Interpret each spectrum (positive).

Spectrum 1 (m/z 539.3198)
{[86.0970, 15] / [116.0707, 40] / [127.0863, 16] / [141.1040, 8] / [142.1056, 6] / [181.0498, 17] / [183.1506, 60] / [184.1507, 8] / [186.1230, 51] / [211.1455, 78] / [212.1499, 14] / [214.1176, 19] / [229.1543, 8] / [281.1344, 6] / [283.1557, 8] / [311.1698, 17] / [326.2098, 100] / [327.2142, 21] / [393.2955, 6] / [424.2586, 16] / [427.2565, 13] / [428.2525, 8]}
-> Ion C25H43N6O7+, likely [M+H]+ of C25H42N6O7; structure open. Likely class: Polypeptides. Elutes at 169 s.
Ranked candidates for C25H42N6O7 [M+H]+: 8% CCC(C)C(NC(=O)C1CCCN1C(=O)C(NC(=O)C(N)CC(N)=O)C(C)C)C(=O)N1CCCC1C(=O)O (in silico); 5% CC(C)CC(NC(=O)C1CCCN1C(=O)C(NC(=O)C(N)CC(N)=O)C(C)C)C(=O)N1CCCC1C(=O)O (in silico); 87% none of these
Fragment ions: 86.0970 = C5H12N+; 116.0707 = C5H10NO2+; 127.0863 = C6H11N2O+; 181.0498 = C9H9O4+; 211.1455 = C11H19N2O2+; 214.1176 = C7H14N6O2+•; 229.1543 = C11H21N2O3+; 427.2565 = C20H35N4O6+

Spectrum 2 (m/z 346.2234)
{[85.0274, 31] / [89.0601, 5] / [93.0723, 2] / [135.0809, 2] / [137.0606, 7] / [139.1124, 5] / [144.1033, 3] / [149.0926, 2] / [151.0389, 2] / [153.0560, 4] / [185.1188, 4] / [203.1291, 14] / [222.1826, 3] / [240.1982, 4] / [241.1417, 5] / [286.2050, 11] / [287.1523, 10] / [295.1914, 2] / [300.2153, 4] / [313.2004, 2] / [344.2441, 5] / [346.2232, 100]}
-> CAR 10:1;O2, C17H31NO6, [M+H]+; acylcarnitine by its class-specific fragments. Elutes at 174 s.
Fragment ions: 89.0601 = C4H9O2+; 135.0809 = C9H11O+; 137.0606 = C8H9O2+; 139.1124 = C9H15O+; 151.0389 = C8H7O3+; 203.1291 = C10H19O4+; 346.2232 = precursor

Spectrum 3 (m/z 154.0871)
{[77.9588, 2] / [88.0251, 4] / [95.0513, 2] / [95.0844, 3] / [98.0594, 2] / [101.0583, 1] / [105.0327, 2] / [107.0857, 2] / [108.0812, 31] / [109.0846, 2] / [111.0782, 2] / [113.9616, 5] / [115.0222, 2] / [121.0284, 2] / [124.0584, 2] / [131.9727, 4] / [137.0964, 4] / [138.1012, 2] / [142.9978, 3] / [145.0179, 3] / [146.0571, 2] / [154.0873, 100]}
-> The ion is C8H12NO2+. Elutes at 182 s.
Fragment ions: 98.0594 = C5H8NO+; 105.0327 = C7H5O+; 108.0812 = C7H10N+; 154.0873 = precursor

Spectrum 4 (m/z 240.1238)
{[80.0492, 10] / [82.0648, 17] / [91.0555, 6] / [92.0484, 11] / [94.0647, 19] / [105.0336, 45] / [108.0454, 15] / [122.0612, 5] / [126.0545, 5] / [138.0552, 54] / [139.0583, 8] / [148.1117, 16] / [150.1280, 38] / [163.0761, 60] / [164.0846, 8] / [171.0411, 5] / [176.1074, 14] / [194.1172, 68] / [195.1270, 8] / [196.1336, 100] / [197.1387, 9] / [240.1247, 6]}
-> Ion C12H18NO4+, likely [M+H]+ of C12H17NO4; structure open. Elutes at 206 s.
Fragment ions: 80.0492 = C5H6N+; 82.0648 = C5H8N+; 94.0647 = C6H8N+; 105.0336 = C7H5O+; 108.0454 = C6H6NO+; 122.0612 = C7H8NO+; 126.0545 = C6H8NO2+; 138.0552 = C7H8NO2+; 148.1117 = C10H14N+; 150.1280 = C10H16N+; 163.0761 = C10H11O2+; 176.1074 = C11H14NO+; 194.1172 = C11H16NO2+; 196.1336 = C11H18NO2+; 240.1247 = precursor

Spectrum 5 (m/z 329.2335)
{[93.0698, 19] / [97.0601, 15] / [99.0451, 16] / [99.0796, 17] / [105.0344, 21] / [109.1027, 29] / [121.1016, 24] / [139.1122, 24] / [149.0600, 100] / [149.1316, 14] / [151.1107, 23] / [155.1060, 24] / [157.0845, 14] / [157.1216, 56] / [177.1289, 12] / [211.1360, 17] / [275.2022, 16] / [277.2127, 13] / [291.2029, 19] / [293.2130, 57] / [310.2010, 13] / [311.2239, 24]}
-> The ion is C18H33O5+. Elutes at 223 s.
Fragment ions: 93.0698 = C7H9+; 99.0451 = C5H7O2+; 105.0344 = C7H5O+; 121.1016 = C9H13+; 139.1122 = C9H15O+; 149.0600 = C9H9O2+; 155.1060 = C9H15O2+; 275.2022 = C18H27O2+; 293.2130 = C18H29O3+

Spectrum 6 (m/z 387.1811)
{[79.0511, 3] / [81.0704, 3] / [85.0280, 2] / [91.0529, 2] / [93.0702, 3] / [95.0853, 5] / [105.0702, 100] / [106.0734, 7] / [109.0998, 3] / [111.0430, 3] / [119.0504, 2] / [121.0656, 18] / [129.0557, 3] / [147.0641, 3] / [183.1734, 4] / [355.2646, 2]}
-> Ion C22H27O6+, likely [M+H]+ of C22H26O6; structure open. Elutes at 241 s.
Ranked candidates for C22H26O6 [M+H]+: 51% Cc1ccc(C2OC3COC(c4ccc(C)cc4)OC3C(C(O)CO)O2)cc1; 5% Cc1ccc(C2OCC(C3OC(c4ccc(C)cc4)OC3C(O)CO)O2)cc1; 4% Cc1ccc(C2OCC(C(O)C(O)C3COC(c4ccc(C)cc4)O3)O2)cc1; 40% none of these
Fragment ions: 95.0853 = C7H11+; 105.0702 = C8H9+; 121.0656 = C8H9O+

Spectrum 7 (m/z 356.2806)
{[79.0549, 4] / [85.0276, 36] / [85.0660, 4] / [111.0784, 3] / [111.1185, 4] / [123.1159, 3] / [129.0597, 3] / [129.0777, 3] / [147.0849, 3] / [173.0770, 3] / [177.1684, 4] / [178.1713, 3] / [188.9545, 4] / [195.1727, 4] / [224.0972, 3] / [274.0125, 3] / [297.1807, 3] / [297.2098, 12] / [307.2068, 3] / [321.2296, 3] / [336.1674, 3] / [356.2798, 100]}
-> The ion is C20H38NO4+. Elutes at 250 s.
Fragment ions: 79.0549 = C6H7+; 85.0276 = C4H5O2+; 356.2798 = precursor

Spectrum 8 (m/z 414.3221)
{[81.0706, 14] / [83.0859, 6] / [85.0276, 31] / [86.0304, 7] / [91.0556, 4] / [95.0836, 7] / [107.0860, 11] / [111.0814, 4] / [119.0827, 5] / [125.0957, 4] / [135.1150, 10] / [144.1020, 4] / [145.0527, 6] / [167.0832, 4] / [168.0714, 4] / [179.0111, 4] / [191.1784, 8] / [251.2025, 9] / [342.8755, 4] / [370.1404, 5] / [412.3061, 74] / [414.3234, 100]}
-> [M+H]+ of CAR 16:1;O, C23H43NO5 (rule-based lipid annotation). Elutes at 262 s.
Fragment ions: 81.0706 = C6H9+; 83.0859 = C6H11+; 85.0276 = C4H5O2+; 107.0860 = C8H11+; 111.0814 = C7H11O+; 125.0957 = C8H13O+; 144.1020 = C7H14NO2+; 414.3234 = precursor

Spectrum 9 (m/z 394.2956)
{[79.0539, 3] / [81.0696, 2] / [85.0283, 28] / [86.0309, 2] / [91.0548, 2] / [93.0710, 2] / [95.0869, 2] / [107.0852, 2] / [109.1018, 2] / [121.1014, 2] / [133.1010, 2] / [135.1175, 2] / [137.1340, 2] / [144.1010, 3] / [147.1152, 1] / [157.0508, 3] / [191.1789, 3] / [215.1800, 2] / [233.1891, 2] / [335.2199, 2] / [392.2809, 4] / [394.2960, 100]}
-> acylcarnitine; CAR 16:3; C23H39NO4; [M+H]+. Elutes at 267 s.
Fragment ions: 79.0539 = C6H7+; 81.0696 = C6H9+; 85.0283 = C4H5O2+; 91.0548 = C7H7+; 93.0710 = C7H9+; 107.0852 = C8H11+; 109.1018 = C8H13+; 121.1014 = C9H13+; 133.1010 = C10H13+; 135.1175 = C10H15+; 157.0508 = C7H9O4+; 191.1789 = C14H23+; 215.1800 = C16H23+; 394.2960 = precursor

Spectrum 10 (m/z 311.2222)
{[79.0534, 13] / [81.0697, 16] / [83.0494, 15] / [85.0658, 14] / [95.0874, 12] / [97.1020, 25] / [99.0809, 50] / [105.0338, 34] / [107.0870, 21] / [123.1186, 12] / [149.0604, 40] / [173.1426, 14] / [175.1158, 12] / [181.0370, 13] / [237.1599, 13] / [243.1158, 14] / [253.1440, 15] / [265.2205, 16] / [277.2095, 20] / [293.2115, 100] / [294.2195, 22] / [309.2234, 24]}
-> The ion is C18H31O4+. Elutes at 300 s.
Fragment ions: 79.0534 = C6H7+; 81.0697 = C6H9+; 83.0494 = C5H7O+; 85.0658 = C5H9O+; 97.1020 = C7H13+; 99.0809 = C6H11O+; 105.0338 = C7H5O+; 149.0604 = C9H9O2+; 253.1440 = C14H21O4+; 293.2115 = C18H29O3+; 294.2195 = C18H30O3+•

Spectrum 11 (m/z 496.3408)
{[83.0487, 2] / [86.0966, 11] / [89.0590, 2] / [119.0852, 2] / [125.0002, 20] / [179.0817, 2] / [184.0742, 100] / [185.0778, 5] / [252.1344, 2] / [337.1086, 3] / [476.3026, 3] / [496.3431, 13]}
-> The ion is C24H51NO7P+. Elutes at 305 s.
Fragment ions: 86.0966 = C5H12N+; 125.0002 = C2H6O4P+; 184.0742 = C5H15NO4P+; 496.3431 = precursor

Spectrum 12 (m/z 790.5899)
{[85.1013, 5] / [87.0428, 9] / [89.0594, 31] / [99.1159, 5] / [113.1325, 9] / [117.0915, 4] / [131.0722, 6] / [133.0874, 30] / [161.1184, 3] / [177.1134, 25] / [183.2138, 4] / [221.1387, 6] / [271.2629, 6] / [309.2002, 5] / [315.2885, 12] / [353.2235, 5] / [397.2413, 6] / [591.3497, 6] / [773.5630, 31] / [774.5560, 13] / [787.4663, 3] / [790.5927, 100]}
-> The ion is C39H84NO14+. Elutes at 351 s.
Fragment ions: 85.1013 = C6H13+; 89.0594 = C4H9O2+; 113.1325 = C8H17+; 117.0915 = C6H13O2+; 161.1184 = C8H17O3+; 177.1134 = C8H17O4+; 221.1387 = C10H21O5+; 271.2629 = C17H35O2+; 315.2885 = C19H39O3+; 773.5630 = C39H81O14+; 774.5560 = C38H80NO14+; 790.5927 = precursor

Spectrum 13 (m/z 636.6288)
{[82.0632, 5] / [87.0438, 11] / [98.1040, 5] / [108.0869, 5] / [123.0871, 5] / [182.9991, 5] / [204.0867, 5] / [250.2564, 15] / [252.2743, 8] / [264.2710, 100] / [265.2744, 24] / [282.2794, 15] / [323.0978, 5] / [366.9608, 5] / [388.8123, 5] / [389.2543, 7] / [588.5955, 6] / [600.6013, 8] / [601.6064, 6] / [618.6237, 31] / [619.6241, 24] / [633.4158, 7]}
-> Level 3: Cer 18:1;O2/23:0 | C41H81NO3 | [M+H]+. Double-bond positions are not determined. Elutes at 572 s.
Fragment ions: 87.0438 = C4H7O2+; 282.2794 = C18H36NO+

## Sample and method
Source: Homo sapiens
MS platform: maXis
Study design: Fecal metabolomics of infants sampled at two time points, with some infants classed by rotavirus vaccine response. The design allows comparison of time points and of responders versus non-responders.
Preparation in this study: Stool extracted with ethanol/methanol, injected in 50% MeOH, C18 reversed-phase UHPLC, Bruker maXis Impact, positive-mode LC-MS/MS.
This injection: extract: ethanol extraction; clinical group: rotavirus vaccine responder; material: stool; recent antibiotic use: <6 months
Dataset: CMI - UVA Fecal Metabolomics 10.11.2018
Keywords: CMI, GNPS, Fecal, Metabolomics
